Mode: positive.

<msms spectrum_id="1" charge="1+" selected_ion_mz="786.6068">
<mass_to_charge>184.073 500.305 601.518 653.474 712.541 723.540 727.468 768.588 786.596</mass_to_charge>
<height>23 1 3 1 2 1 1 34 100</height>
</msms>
Ion formula C44H85NO8P+; adduct and structure open. Likely class: Glycerophospholipids. Retention 5.5 min.

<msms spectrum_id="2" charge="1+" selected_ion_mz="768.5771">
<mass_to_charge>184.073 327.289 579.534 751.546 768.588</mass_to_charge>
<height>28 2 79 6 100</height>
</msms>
Fragment formulas: 579.534 C37H71O4+, 184.073 C5H15NO4P+. Ion formula C40H83NO10P+; adduct and structure open. Likely class: Glycerophospholipids. Retention 6.4 min.

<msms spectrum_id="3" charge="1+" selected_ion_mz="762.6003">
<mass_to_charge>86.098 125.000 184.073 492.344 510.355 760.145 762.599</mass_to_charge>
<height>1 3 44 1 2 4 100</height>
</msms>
[M+H]+ of PC 34:0, C42H84NO8P (rule-based lipid annotation). Retention 7.4 min.

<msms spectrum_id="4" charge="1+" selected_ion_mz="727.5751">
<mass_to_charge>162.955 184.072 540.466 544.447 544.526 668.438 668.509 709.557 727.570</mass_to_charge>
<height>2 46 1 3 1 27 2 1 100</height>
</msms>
Main product ions: 544.447 C31H63NO4P+, 184.072 C5H15NO4P+. sphingomyelin; SM 36:3;O2; C41H79N2O6P; [M+H]+. Retention 5.6 min.

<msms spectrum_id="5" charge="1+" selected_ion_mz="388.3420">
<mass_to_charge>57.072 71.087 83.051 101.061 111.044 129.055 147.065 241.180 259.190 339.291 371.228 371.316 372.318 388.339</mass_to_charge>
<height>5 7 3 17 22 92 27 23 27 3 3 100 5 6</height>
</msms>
Ion formula C22H46NO4+; adduct and structure open. Likely class: Fatty Acyls. Retention 4.2 min.

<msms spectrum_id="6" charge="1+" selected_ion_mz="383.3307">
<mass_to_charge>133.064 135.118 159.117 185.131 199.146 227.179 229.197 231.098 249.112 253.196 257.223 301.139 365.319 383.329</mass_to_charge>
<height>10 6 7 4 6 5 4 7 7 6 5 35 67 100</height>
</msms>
Ion formula C27H43O+; adduct and structure open. Likely class: Steroids and steroid derivatives. Retention 1.2 min.
Possible structures (probability): 7-dehydrodesmosterol, CC(C)=CCCC(C)C1CCC2C3=CC=C4CC(O)CCC4(C)C3CCC21C as [M+H]+ 0.27; 24-oxocholesterol (LMST01010133), CC(C)C(=O)CCC(C)C1CCC2C3CC=C4CC(O)CCC4(C)C3CCC12C as [M+H-H2O]+ 0.11; cholesta-5,7-dien-3beta,24S-diol, CC(C)C(O)CCC(C)C1CCC2C3=CC=C4CC(O)CCC4(C)C3CCC21C as [M+H-H2O]+ 0.09; CC(CC1CCCC1)C1CCC2C3=CC=C4CC(O)CCC4(C)C3CCC21C as [M+H]+ 0.04; none of these 0.49

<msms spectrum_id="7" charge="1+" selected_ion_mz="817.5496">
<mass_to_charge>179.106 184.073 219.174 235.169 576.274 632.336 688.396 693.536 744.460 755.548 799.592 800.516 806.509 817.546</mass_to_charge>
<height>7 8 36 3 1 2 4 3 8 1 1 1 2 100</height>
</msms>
Fragment formulas: 744.460 C44H62N3O7+, 688.396 C40H54N3O7+, 219.174 C15H23O+, 179.106 C11H15O2+. Ion formula C48H73N4O7+; adduct and structure open. Likely class: Benzene and substituted derivatives. Retention 5.8 min.
Possible structures for C48H69N3O7 [M+NH4]+ (probability): CC(C)(C)c1cc(Cn2c(=O)n(Cc3cc(C(C)(C)C)c(O)c(C(C)(C)C)c3)c(=O)n(Cc3cc(C(C)(C)C)c(O)c(C(C)(C)CO)c3)c2=O)cc(C(C)(C)C)c1O (in silico) 0.08; CC(C)(C)c1cc(Cn2c(=O)n(Cc3cc(C(C)(C)C)c(O)c(C(C)(C)C)c3)c(=O)n(Cc3cc(C(C)(C)C)c(O)c(C(C)(C)C)c3O)c2=O)cc(C(C)(C)C)c1O (in silico) 0.06; none of these 0.86

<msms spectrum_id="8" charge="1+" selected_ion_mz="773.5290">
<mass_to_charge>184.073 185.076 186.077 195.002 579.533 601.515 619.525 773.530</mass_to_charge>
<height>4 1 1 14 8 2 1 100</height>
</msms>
Ion C40H79NaO10P+, likely [M+Na]+ of C40H79O10P; structure open. Likely class: Glycerophospholipids. Retention 6.3 min.

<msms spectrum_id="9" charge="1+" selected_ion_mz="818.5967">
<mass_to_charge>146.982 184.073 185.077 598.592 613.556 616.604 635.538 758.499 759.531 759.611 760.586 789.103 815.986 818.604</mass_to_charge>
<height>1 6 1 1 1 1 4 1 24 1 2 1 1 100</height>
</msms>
Ion C46H86NNaO7P+, likely [M+Na]+ of C46H86NO7P; structure open. Likely class: Glycerophospholipids. Retention 7.8 min.

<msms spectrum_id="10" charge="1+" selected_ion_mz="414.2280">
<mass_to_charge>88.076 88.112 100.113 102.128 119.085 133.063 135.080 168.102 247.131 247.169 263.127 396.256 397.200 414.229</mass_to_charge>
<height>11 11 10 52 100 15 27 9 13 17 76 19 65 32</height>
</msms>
Ion formula C24H32NO5+; adduct and structure open. Retention 1.0 min.

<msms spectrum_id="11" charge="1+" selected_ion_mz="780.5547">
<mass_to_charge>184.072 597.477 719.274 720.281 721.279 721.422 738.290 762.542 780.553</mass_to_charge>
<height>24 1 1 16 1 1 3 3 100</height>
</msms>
Fragments: 762.542 C44H77NO7P+, 184.072 C5H15NO4P+. Level 3: PC 36:5 | C44H78NO8P | [M+H]+. Retention 4.6 min.

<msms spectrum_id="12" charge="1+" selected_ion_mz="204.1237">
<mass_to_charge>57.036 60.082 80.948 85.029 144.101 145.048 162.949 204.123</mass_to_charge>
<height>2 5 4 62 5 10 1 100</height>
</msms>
[M+H]+ of Acetylcarnitine (C9H17NO4); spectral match. CC(=O)OC(CC(=O)[O-])C[N+](C)(C)C. Retention 0.4 min.

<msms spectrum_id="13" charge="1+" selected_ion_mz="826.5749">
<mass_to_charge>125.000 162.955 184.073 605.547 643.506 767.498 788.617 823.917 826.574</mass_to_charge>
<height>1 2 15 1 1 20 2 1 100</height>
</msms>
C44H86NNaO7PS+ fits the precursor and fragments; [M+Na]+ of C44H86NO7PS. Structure not assigned. Retention 7.5 min.

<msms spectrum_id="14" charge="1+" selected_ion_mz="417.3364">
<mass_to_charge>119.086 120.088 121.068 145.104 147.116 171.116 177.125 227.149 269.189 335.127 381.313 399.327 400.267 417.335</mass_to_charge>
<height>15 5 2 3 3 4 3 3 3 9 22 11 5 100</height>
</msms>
Ion formula C27H45O3+; adduct and structure open. Likely class: Steroids and steroid derivatives. Retention 1.2 min.
Possible structures for C27H44O3 [M+H]+ (probability): Calcitriol, C=C1C(=CC=C2CCCC3(C)C2CCC3C(C)CCCC(C)(C)O)CC(O)CC1O 0.27; Secalciferol, C=C1CCC(O)CC1=CC=C1CCCC2(C)C1CCC2C(C)CCC(O)C(C)(C)O 0.19; epoxy-7alpha-hydroxycholesterol, CC(CCC1OC1(C)C)C1CCC2C3C(O)C=C4CC(O)CCC4(C)C3CCC12C 0.14; Tacalcitol, C=C1C(=CC=C2CCCC3(C)C2CCC3C(C)CCC(O)C(C)C)CC(O)CC1O 0.12; 1alpha,25-Dihydroxy-previtamin D3, CC1=C(C=CC2=CCCC3(C)C2CCC3C(C)CCCC(C)(C)O)CC(O)CC1O 0.09; none of these 0.19

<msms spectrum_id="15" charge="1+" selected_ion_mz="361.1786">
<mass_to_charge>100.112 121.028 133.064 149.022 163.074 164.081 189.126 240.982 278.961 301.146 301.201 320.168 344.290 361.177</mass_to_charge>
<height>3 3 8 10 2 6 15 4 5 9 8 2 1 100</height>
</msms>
Ion formula C22H26NaO3+; adduct and structure open. This ion alone may not settle the call. Retention 1.6 min.

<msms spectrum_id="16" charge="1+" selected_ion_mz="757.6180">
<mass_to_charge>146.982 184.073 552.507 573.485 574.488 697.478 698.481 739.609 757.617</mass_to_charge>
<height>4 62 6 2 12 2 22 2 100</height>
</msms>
[M+H]+ of SM 38:2;O2, C43H85N2O6P. Retention 6.8 min.

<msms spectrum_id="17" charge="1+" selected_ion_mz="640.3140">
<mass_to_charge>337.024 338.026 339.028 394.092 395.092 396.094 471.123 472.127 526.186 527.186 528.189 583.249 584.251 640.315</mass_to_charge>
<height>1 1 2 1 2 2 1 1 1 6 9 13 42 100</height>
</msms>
Level 4: C34H39FN9O3+. Retention 2.6 min.

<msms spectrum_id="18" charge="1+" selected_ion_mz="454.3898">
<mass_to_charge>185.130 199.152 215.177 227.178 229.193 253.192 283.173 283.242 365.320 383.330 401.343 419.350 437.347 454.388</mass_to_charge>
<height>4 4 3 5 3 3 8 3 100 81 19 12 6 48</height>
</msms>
Ion C27H52NO4+, likely [M+NH4]+ of C27H48O4; structure open. Likely class: Steroids and steroid derivatives. Retention 1.2 min.
Possible structures for C27H48O4 [M+NH4]+ (probability): 5beta-cholestane-3alpha,7alpha,12alpha,26-tetrol, CC(CO)CCCC(C)C1CCC2C3C(O)CC4CC(O)CCC4(C)C3CC(O)C12C 0.11; Cholestane-3,7,12,25-tetrol, CC(CCCC(C)(C)O)C1CCC2C3C(O)CC4CC(O)CCC4(C)C3CC(O)C12C 0.09; 5beta-Cholestane-3alpha,7alpha,12alpha,23-tetrol, CC(C)CC(O)CC(C)C1CCC2C3C(O)CC4CC(O)CCC4(C)C3CC(O)C12C 0.07; 5beta-cholestane-3alpha,7alpha,12alpha,24-tetrol, CC(C)C(O)CCC(C)C1CCC2C3C(O)CC4CC(O)CCC4(C)C3CC(O)C12C 0.04; none of these 0.69

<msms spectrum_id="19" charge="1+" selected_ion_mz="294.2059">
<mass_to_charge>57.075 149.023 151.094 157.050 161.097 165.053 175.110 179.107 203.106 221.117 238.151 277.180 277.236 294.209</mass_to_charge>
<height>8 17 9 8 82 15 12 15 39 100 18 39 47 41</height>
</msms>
Fragment formulas: 277.180 C17H25O3+, 221.117 C13H17O3+, 179.107 C11H15O2+, 165.053 C9H9O3+, 161.097 C11H13O+, 149.023 C8H5O3+. Ion formula C17H28NO3+; adduct and structure open. Retention 1.0 min.

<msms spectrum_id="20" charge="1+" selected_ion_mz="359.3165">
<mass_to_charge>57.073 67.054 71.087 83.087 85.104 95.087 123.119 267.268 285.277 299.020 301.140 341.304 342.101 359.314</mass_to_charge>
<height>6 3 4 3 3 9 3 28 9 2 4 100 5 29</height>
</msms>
Ion formula C21H43O4+; adduct and structure open. Likely class: Glycerolipids. Retention 3.7 min.

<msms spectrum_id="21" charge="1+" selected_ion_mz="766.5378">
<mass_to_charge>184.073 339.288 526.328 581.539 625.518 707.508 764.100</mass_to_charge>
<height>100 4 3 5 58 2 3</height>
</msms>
Fragment formulas: 339.288 C21H39O3+, 184.073 C5H15NO4P+. Ion formula C43H77NO8P+; adduct and structure open. Likely class: Glycerophospholipids. Retention 6.5 min.

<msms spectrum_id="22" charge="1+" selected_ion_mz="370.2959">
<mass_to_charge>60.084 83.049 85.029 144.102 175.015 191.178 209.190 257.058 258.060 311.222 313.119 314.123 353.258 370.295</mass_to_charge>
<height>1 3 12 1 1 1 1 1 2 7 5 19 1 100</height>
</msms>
Assigned ions: 311.222 C18H31O4+, 85.029 C4H5O2+, 83.049 C5H7O+. acylcarnitine; CAR 14:1; C21H39NO4; [M+H]+. Retention 0.8 min.

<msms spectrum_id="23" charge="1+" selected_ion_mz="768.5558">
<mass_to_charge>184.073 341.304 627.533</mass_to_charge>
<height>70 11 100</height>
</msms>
Peaks explained: 627.533 C41H71O4+, 184.073 C5H15NO4P+. Ion formula C43H79NO8P+; adduct and structure open. Likely class: Glycerophospholipids. Retention 7.1 min.

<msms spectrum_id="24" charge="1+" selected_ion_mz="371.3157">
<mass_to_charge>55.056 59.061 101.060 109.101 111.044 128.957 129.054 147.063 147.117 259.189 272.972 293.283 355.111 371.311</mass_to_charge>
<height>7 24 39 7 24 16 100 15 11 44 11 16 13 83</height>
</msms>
Assigned ions: 259.189 C14H27O4+, 129.054 C6H9O3+. Level 3: C22H42O4 | [M+H]+ | Di(2-ethylhexyl) adipate or isomer | CCC(CCCC)COC(=O)CCCCC(=O)OCC(CC)CCCC. Retention 3.7 min.

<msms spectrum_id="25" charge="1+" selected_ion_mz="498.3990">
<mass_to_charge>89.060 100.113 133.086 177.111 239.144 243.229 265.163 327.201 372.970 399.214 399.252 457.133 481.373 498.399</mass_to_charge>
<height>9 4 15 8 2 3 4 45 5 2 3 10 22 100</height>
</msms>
Main product ions: 481.373 C25H53O8+, 327.201 C14H31O8+, 133.086 C6H13O3+. Ion C25H56NO8+, likely [M+NH4]+ of C25H52O8; structure open. Likely class: Organooxygen compounds. Retention 1.4 min.
Possible structures for C25H52O8 [M+NH4]+ (probability): CCCCCCCCCCCOCCOCCOCCOCCOCCOCCOCCO 0.30; CCCCCCCCCC(C)OCCOCCOCCOCCOCCOCCOCCO (in silico) 0.06; none of these 0.64

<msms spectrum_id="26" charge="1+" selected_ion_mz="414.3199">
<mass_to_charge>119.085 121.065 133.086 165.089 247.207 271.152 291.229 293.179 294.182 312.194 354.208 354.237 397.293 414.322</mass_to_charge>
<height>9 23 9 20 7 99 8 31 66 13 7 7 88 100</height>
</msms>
Main product ions: 397.293 C23H41O5+, 271.152 C14H23O5+, 121.065 C8H9O+, 119.085 C9H11+. Ion C23H44NO5+, likely [M+NH4]+ of C23H40O5; structure open. Retention 1.6 min.
Possible structures for C23H40O5 [M+NH4]+ (probability): CCCCCCC(C)(C)c1ccc(OCCOCCOCCOCCO)cc1 0.08; nonoxynol 4, CCCCCCCCCc1ccc(OCCOCCOCCOCCO)cc1 0.06; none of these 0.86

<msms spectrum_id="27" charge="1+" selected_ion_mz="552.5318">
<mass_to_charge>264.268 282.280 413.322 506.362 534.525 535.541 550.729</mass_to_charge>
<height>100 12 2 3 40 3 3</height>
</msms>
Ion C35H70NO3+, likely [M+H]+ of C35H69NO3; structure open. Likely class: Sphingolipids. Retention 7.9 min.

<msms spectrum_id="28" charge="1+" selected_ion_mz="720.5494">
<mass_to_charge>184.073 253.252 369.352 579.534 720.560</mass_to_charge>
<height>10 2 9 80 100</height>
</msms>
Ion formula C39H79NO8P+; adduct and structure open. Likely class: Glycerophospholipids. Retention 7.8 min.

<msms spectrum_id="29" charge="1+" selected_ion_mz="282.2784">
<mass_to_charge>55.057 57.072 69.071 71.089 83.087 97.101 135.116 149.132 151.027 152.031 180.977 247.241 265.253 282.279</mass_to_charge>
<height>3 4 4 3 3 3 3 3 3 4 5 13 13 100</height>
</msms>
Ion C18H36NO+, likely [M+H]+ of C18H35NO; structure open. Likely class: Fatty Acyls. Retention 2.8 min.

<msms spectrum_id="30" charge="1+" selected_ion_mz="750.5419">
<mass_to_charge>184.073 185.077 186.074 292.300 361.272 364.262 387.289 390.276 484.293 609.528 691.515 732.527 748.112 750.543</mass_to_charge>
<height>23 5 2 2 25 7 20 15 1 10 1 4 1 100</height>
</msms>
Ion formula C43H77NO7P+; adduct and structure open. Likely class: Glycerophospholipids. Retention 6.8 min.

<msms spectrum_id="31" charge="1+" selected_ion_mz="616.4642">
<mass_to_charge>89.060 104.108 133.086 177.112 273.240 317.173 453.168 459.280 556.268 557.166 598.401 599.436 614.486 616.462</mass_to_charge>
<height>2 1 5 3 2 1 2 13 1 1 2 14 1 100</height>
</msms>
Ion C30H66NO11+, likely [M+NH4]+ of C30H62O11; structure open. Likely class: Organooxygen compounds. Retention 1.1 min.
Possible structures for C30H62O11 [M+NH4]+ (probability): CCCCCCCCCCOCCOCCOCCOCCOCCOCCOCCOCCOCCOCCO 0.45; CCCCCCC(CCC)OCCOCCOCCOCCOCCOCCOCCOCCOCCOCCO 0.05; none of these 0.50

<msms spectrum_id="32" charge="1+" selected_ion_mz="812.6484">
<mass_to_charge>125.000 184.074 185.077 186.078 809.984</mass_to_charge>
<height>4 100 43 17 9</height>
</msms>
The ion is best explained as C47H91NO7P+. Retention 7.0 min.

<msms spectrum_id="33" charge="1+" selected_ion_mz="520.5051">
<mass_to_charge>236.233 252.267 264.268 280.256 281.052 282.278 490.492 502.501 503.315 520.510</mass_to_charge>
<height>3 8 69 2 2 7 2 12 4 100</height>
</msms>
Fragment formulas: 502.501 C34H64NO+, 282.278 C18H36NO+, 264.268 C18H34N+. Ion C34H66NO2+, likely [M+H-H2O]+ of C34H67NO3; structure open. Likely class: Sphingolipids. Retention 6.9 min.

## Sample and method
Organism: Ovis aries
Run details: material: plasma; treatment: gestational BPA; dose: high
Project: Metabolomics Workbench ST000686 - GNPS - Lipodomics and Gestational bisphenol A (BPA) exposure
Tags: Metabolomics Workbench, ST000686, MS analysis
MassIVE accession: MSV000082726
